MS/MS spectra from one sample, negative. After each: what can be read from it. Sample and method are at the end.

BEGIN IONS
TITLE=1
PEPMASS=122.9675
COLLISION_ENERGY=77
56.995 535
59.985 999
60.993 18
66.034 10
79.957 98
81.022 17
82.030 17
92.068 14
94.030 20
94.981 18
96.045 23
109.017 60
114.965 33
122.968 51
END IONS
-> Unknown. Observed at 723 s.

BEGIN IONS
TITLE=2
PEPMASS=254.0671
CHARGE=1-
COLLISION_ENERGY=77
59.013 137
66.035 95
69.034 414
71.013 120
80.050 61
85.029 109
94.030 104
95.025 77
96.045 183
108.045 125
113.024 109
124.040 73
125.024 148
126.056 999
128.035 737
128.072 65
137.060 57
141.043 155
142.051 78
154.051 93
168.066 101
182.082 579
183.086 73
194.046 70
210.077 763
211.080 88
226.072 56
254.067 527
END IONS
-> Ion C11H12NO6-, likely [M-H]- of C11H13NO6; structure open. (p = 0.86). Observed at 724 s.
Annotated peaks: 254.067 = C11H12NO6- (precursor); 226.072 = C10H12NO5- (CO lost); 210.077 = C10H12NO4- (CO2 lost); 194.046 = C9H8NO4- (C2H4O2 lost); 182.082 = C9H12NO3- (C2O3 lost); 168.066 = C8H10NO3- (C3H2O3 lost); 154.051 = C7H8NO3-; 142.051 = C6H8NO3-; 141.043 = C6H7NO3-•; 137.060 = C8H9O2-; 128.035 = C5H6NO3-; 126.056 = C6H8NO2-; 125.024 = C6H5O3-; 124.040 = C6H6NO2-; 113.024 = C5H5O3-; 108.045 = C6H6NO-; 96.045 = C5H6NO-; 94.030 = C5H4NO-; 85.029 = C4H5O2-; 80.050 = C5H6N-; 71.013 = C3H3O2-; 69.034 = C4H5O-; 66.035 = C4H4N-; 59.013 = C2H3O2-

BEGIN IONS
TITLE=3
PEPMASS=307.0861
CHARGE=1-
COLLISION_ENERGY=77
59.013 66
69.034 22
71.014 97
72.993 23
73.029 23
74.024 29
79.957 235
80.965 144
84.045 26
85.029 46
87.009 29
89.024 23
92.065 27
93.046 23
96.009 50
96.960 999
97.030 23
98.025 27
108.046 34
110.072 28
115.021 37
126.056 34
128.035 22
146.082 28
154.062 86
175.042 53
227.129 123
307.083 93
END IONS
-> Ion C12H19O7S-, likely [M-H]- of C12H20O7S; structure open. (p = 0.98). Observed at 725 s.
Annotated peaks: 307.083 = C12H19O7S- (precursor); 227.129 = C12H19O4- (SO3 lost); 96.960 = HO4S-; 85.029 = C4H5O2-; 80.965 = HO3S-; 71.014 = C3H3O2-; 59.013 = C2H3O2-

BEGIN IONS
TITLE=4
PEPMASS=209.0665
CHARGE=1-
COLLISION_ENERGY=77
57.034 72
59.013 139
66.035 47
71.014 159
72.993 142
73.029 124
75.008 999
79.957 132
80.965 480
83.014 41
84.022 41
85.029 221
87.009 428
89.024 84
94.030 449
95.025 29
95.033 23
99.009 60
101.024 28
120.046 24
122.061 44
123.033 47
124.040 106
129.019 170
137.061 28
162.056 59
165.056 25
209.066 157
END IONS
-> Ion formula C7H13O7-; adduct and structure open. (p = 1.00). Observed at 727 s.
Annotated peaks: 209.066 = C7H13O7- (precursor); 129.019 = C5H5O4- (C2H8O3 lost); 99.009 = C4H3O3-; 89.024 = C3H5O3-; 87.009 = C3H3O3-; 85.029 = C4H5O2-; 83.014 = C4H3O2-; 75.008 = C2H3O3-; 73.029 = C3H5O2-; 72.993 = C2HO3-; 71.014 = C3H3O2-; 59.013 = C2H3O2-; 57.034 = C3H5O-

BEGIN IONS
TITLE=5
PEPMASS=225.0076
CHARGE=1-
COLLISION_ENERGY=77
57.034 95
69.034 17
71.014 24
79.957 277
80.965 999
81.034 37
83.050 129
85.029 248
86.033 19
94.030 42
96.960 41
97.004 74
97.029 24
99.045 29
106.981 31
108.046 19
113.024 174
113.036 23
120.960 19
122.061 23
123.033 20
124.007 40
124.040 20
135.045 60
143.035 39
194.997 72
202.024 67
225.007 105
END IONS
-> Ion C6H9O7S-, likely [M-H]- of C6H10O7S; structure open. (p = 0.97). Observed at 727 s.
Annotated peaks: 225.007 = C6H9O7S- (precursor); 194.997 = C5H7O6S- (CH2O lost); 113.024 = C5H5O3-; 96.960 = HO4S-; 85.029 = C4H5O2-; 83.050 = C5H7O-; 80.965 = HO3S-; 57.034 = C3H5O-

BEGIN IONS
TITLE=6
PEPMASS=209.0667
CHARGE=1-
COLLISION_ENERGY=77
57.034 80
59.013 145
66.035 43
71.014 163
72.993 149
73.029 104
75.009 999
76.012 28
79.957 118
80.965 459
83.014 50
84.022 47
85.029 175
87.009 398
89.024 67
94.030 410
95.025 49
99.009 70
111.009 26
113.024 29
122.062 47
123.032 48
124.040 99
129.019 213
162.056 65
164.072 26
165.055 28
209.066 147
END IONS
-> Ion C7H13O7-, likely [M-H]- of C7H14O7; structure open. (p = 1.00). Observed at 727 s.
Annotated peaks: 209.066 = C7H13O7- (precursor); 129.019 = C5H5O4- (C2H8O3 lost); 99.009 = C4H3O3-; 89.024 = C3H5O3-; 87.009 = C3H3O3-; 85.029 = C4H5O2-; 83.014 = C4H3O2-; 75.009 = C2H3O3-; 73.029 = C3H5O2-; 72.993 = C2HO3-; 71.014 = C3H3O2-; 59.013 = C2H3O2-; 57.034 = C3H5O-

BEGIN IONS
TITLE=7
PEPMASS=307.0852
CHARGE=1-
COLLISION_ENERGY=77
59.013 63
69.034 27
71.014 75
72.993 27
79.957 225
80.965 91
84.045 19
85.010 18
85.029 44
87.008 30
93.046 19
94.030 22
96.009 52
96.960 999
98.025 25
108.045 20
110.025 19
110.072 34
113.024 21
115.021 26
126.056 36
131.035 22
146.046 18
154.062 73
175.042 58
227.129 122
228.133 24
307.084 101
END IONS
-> Ion C12H19O7S-, likely [M-H]- of C12H20O7S; structure open. (p = 0.98). Observed at 728 s.
Annotated peaks: 307.084 = C12H19O7S- (precursor); 227.129 = C12H19O4- (SO3 lost); 96.960 = HO4S-; 85.029 = C4H5O2-; 80.965 = HO3S-; 71.014 = C3H3O2-; 59.013 = C2H3O2-

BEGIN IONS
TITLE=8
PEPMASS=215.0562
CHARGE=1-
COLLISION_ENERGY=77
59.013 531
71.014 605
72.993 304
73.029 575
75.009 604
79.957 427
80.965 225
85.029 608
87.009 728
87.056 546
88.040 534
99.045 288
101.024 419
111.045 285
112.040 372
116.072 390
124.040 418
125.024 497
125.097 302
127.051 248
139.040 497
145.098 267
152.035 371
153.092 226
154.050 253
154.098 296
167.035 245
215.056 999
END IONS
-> Ion formula C9H11O6-; adduct and structure open. (p = 0.97). Observed at 731 s.
Annotated peaks: 215.056 = C9H11O6- (precursor); 167.035 = C8H7O4- (CH4O2 lost); 139.040 = C7H7O3- (C2H4O3 lost); 125.024 = C6H5O3- (C3H6O3 lost); 111.045 = C6H7O2-; 101.024 = C4H5O3-; 99.045 = C5H7O2-; 87.009 = C3H3O3-; 85.029 = C4H5O2-; 75.009 = C2H3O3-; 73.029 = C3H5O2-; 72.993 = C2HO3-; 71.014 = C3H3O2-; 59.013 = C2H3O2-

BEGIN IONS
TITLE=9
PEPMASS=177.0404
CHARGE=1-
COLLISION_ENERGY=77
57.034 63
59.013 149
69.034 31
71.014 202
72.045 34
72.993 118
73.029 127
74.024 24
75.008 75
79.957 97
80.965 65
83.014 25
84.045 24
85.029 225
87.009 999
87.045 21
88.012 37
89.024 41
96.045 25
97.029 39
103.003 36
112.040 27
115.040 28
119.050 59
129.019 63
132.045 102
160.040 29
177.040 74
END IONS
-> Ion formula C6H9O6-; adduct and structure open. (p = 1.00). Observed at 734 s.
Annotated peaks: 177.040 = C6H9O6- (precursor); 129.019 = C5H5O4- (CH4O2 lost); 89.024 = C3H5O3- (C3H4O3 lost); 87.009 = C3H3O3- (C3H6O3 lost); 85.029 = C4H5O2- (C2H4O4 lost); 75.008 = C2H3O3-; 73.029 = C3H5O2-; 72.993 = C2HO3-; 71.014 = C3H3O2-; 59.013 = C2H3O2-; 57.034 = C3H5O-

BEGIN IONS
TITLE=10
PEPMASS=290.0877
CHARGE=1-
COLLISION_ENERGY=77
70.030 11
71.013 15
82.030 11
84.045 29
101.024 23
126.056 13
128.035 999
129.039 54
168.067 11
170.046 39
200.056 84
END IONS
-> Ion C11H16NO8-, likely [M-H]- of C11H17NO8; structure open. (p = 0.98). Observed at 735 s.
Possible structures for C11H17NO8 [M-H]- (probability): N-Fructosyl pyroglutamate, O=C(O)C1CCC(=O)N1CC1(O)OC(CO)C(O)C1O (0.30); O=C(O)C1CCC(=O)N1CC1(O)OCC(O)C(O)C1O (0.17); O=C(CN1C(=O)CCC1C(=O)O)C(O)C(O)C(O)CO (0.05); other (0.48)
Annotated peaks: 200.056 = C8H10NO5- (C3H6O3 lost); 128.035 = C5H6NO3-

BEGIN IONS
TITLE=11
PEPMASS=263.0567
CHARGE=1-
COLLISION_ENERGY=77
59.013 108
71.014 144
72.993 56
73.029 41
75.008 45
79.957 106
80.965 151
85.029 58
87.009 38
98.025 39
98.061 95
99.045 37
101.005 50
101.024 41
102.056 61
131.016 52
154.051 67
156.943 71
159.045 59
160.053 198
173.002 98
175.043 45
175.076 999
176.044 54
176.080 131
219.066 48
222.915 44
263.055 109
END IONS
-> Ion C13H11O6-, likely [M-H]- of C13H12O6; structure open. (p = 0.94). Observed at 735 s.
Annotated peaks: 263.055 = C13H11O6- (precursor); 219.066 = C12H11O4- (CO2 lost); 175.076 = C11H11O2- (C2O4 lost); 160.053 = C10H8O2-•; 159.045 = C10H7O2-; 101.024 = C4H5O3-; 85.029 = C4H5O2-; 75.008 = C2H3O3-; 73.029 = C3H5O2-; 72.993 = C2HO3-; 71.014 = C3H3O2-; 59.013 = C2H3O2-

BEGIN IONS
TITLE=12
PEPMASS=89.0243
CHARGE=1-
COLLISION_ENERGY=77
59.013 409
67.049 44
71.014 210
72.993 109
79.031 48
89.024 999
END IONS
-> Ion formula C3H5O3-; adduct and structure open. (p = 1.00). Observed at 738 s.
Annotated peaks: 89.024 = C3H5O3- (precursor); 72.993 = C2HO3- (CH4 lost); 71.014 = C3H3O2- (H2O lost); 59.013 = C2H3O2- (CH2O lost)

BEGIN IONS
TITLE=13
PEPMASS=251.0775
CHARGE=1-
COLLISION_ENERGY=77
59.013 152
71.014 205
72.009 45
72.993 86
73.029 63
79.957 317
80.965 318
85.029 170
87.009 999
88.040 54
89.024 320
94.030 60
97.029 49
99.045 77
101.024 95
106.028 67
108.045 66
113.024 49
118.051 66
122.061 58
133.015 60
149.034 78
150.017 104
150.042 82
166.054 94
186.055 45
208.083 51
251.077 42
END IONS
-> Ion formula C9H15O8-; adduct and structure open. (p = 0.95). Observed at 739 s.
Annotated peaks: 251.077 = C9H15O8- (precursor); 113.024 = C5H5O3-; 101.024 = C4H5O3-; 99.045 = C5H7O2-; 97.029 = C5H5O2-; 89.024 = C3H5O3-; 87.009 = C3H3O3-; 85.029 = C4H5O2-; 73.029 = C3H5O2-; 72.993 = C2HO3-; 71.014 = C3H3O2-; 59.013 = C2H3O2-

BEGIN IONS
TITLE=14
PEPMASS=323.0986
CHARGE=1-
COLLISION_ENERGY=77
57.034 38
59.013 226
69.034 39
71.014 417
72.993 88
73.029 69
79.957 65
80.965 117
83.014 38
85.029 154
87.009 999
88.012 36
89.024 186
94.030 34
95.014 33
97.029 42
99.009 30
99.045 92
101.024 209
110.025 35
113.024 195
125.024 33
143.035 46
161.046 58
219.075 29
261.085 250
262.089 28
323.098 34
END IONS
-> Ion C12H19O10-, likely [M-H]- of C12H20O10; structure open. (p = 0.94). Observed at 739 s.
Annotated peaks: 323.098 = C12H19O10- (precursor); 161.046 = C6H9O5-; 143.035 = C6H7O4-; 113.024 = C5H5O3-; 101.024 = C4H5O3-; 99.045 = C5H7O2-; 97.029 = C5H5O2-; 89.024 = C3H5O3-; 87.009 = C3H3O3-; 85.029 = C4H5O2-; 73.029 = C3H5O2-; 72.993 = C2HO3-; 71.014 = C3H3O2-; 59.013 = C2H3O2-

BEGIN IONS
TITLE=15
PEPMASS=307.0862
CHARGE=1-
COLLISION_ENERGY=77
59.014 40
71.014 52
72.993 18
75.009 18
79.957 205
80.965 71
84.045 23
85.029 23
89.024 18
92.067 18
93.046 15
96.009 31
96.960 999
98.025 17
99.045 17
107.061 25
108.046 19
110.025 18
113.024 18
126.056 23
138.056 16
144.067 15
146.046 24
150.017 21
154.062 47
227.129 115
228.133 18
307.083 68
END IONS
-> Ion C12H19O7S-, likely [M-H]- of C12H20O7S; structure open. (p = 0.99). Observed at 740 s.
Annotated peaks: 307.083 = C12H19O7S- (precursor); 227.129 = C12H19O4- (SO3 lost); 96.960 = HO4S-; 80.965 = HO3S-; 71.014 = C3H3O2-; 59.014 = C2H3O2-

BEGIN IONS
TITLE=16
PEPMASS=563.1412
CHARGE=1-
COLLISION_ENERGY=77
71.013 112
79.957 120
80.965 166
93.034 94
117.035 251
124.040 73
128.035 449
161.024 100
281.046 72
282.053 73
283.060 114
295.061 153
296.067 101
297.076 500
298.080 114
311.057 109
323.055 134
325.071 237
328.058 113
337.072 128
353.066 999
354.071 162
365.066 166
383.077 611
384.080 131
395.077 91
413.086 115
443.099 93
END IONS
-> [M-H]- of C26H28O14: O=c1cc(-c2ccc(O)cc2)oc2c(C3OC(CO)C(O)C(O)C3O)c(O)c(C3OC(CO)C(O)C3O)c(O)c12, or an isomer much like it. (p = 0.95). Observed at 740 s.
Possible structures for C26H28O14 [M-H]- (probability): Schaftoside, O=c1cc(-c2ccc(O)cc2)oc2c(C3OCC(O)C(O)C3O)c(O)c(C3OC(CO)C(O)C(O)C3O)c(O)c12 (0.14); Isoschaftoside, O=c1cc(-c2ccc(O)cc2)oc2c(C3OC(CO)C(O)C(O)C3O)c(O)c(C3OCC(O)C(O)C3O)c(O)c12 (0.11); Apigenin 6-C-glucoside 8-C-arabinoside, O=c1cc(-c2ccc(O)cc2)oc2c(C3OC(CO)C(O)C3O)c(O)c(C3OC(CO)C(O)C(O)C3O)c(O)c12 (0.05); O=c1cc(-c2ccc(O)cc2)oc2c(C3OC(CO)C(O)C(O)C3O)c(O)c(C3OC(CO)C(O)C3O)c(O)c12 (0.03); other (0.67)
Annotated peaks: 443.099 = C22H19O10-; 413.086 = C21H17O9-; 395.077 = C21H15O8-; 383.077 = C20H15O8-; 365.066 = C20H13O7-; 353.066 = C19H13O7-; 337.072 = C19H13O6-; 328.058 = C17H12O7-•; 325.071 = C18H13O6-; 323.055 = C18H11O6-; 311.057 = C17H11O6-; 297.076 = C17H13O5-; 296.067 = C17H12O5-•; 295.061 = C17H11O5-; 283.060 = C16H11O5-; 281.046 = C16H9O5-; 161.024 = C9H5O3-; 117.035 = C8H5O-; 93.034 = C6H5O-; 71.013 = C3H3O2-

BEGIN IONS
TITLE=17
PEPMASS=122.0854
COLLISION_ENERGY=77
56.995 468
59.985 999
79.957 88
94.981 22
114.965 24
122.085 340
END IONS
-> Unassigned. Observed at 741 s.

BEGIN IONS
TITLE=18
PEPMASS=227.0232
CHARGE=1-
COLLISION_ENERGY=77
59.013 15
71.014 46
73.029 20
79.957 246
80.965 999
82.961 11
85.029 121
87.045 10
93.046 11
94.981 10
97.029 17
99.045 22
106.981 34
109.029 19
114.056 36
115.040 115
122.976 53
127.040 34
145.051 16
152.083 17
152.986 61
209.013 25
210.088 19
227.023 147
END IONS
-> Ion C6H11O7S-, likely [M-H]- of C6H12O7S; structure open. (p = 0.98). Observed at 742 s.
Annotated peaks: 227.023 = C6H11O7S- (precursor); 152.986 = C3H5O5S- (C3H6O2 lost); 122.976 = C2H3O4S-; 115.040 = C5H7O3-; 85.029 = C4H5O2-; 80.965 = HO3S-; 71.014 = C3H3O2-

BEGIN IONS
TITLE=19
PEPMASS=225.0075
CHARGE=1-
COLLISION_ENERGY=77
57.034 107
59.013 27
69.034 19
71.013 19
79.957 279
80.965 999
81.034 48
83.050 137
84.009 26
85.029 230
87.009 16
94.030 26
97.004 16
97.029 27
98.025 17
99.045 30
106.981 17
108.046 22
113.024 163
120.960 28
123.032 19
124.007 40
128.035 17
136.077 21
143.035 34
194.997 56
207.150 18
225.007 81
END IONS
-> Ion C6H9O7S-, likely [M-H]- of C6H10O7S; structure open. (p = 0.98). Observed at 742 s.
Annotated peaks: 225.007 = C6H9O7S- (precursor); 194.997 = C5H7O6S- (CH2O lost); 113.024 = C5H5O3-; 85.029 = C4H5O2-; 83.050 = C5H7O-; 81.034 = C5H5O-; 80.965 = HO3S-; 57.034 = C3H5O-

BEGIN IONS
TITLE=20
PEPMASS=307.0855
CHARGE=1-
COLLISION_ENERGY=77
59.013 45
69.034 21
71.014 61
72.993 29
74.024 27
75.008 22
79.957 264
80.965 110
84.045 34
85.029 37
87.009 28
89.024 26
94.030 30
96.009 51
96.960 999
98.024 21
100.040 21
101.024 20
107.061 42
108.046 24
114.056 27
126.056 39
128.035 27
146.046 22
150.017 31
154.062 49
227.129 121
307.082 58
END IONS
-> Ion C12H19O7S-, likely [M-H]- of C12H20O7S; structure open. (p = 0.98). Observed at 742 s.
Annotated peaks: 307.082 = C12H19O7S- (precursor); 227.129 = C12H19O4- (SO3 lost); 96.960 = HO4S-; 80.965 = HO3S-; 71.014 = C3H3O2-; 59.013 = C2H3O2-

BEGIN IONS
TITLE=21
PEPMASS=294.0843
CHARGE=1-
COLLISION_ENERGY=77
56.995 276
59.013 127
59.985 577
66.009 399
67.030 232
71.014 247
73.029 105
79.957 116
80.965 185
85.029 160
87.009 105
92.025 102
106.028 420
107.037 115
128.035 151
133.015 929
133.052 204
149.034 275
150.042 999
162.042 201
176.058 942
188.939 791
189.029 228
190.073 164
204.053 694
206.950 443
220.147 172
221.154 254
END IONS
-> Ion C11H12N5O5-, likely [M-H]- of C11H13N5O5; structure open. (p = 0.97). Observed at 749 s.
Annotated peaks: 204.053 = C8H6N5O2- (C3H6O3 lost); 190.073 = C8H8N5O-; 176.058 = C7H6N5O-; 162.042 = C6H4N5O-; 150.042 = C5H4N5O-; 149.034 = C5H3N5O-•; 133.052 = C6H5N4-; 128.035 = C5H6NO3-; 107.037 = C4H3N4-; 106.028 = C4H2N4-•; 92.025 = C4H2N3-; 87.009 = C3H3O3-; 85.029 = C4H5O2-; 73.029 = C3H5O2-; 71.014 = C3H3O2-; 67.030 = C3H3N2-; 59.013 = C2H3O2-

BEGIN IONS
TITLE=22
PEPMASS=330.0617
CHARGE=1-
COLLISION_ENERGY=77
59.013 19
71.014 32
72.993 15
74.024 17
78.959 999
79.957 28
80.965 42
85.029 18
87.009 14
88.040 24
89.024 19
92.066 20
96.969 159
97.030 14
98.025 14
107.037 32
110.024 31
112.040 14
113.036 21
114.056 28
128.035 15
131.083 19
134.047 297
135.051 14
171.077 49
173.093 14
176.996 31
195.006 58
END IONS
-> Formula C10H14N5O6P, ion [M-H]-. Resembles Deoxyadenosine monophosphate (c12ncnc(N)c1ncn2C1CC(O)C(COP(=O)(O)O)O1) but not peak for peak; possibly an isomer. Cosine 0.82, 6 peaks. Observed at 750 s.
Annotated peaks: 195.006 = C5H8O6P-; 134.047 = C5H4N5-; 107.037 = C4H3N4-; 96.969 = H2O4P-; 78.959 = O3P-

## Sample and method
Species named by the depositors: Mus musculus
Acquired on: Thermo Q Exactive Orbitrap
Sample: material: Feces; chromatography: HILIC; Merck SeQuant ZIC-pHILIC (150 x 2.1mm,5um)
Study: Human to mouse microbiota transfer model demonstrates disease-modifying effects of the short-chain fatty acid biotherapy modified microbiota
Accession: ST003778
